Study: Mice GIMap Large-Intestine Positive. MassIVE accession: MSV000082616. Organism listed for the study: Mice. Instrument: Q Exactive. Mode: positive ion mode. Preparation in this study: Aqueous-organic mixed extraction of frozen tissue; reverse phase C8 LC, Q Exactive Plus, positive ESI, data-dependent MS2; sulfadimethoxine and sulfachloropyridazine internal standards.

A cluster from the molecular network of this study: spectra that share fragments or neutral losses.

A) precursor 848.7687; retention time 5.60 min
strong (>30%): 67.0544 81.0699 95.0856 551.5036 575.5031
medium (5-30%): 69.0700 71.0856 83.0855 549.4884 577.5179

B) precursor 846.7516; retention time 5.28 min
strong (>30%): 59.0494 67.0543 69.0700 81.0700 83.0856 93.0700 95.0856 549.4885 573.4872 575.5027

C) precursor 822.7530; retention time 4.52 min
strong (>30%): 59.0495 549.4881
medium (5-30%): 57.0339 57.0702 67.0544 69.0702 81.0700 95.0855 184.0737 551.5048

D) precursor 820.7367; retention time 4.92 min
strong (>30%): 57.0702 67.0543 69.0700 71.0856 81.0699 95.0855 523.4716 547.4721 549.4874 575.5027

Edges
A = D +C2H4 (28.0320)
B = D +C2H2 (26.0150)
C = D +H2 (2.0163)

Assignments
D: Level 3: TG 48:2 | C51H94O6 | [M+NH4]+. Sum composition; the individual chains are not resolved.
A: Lipid: TG 50:2 (C53H98O6, [M+NH4]+).
B: [M+NH4]+ of TG 50:3, C53H96O6 (rule-based lipid annotation).
C: Lipid: TG 48:1 (C51H96O6, [M+NH4]+). Sum composition; the individual chains are not resolved.
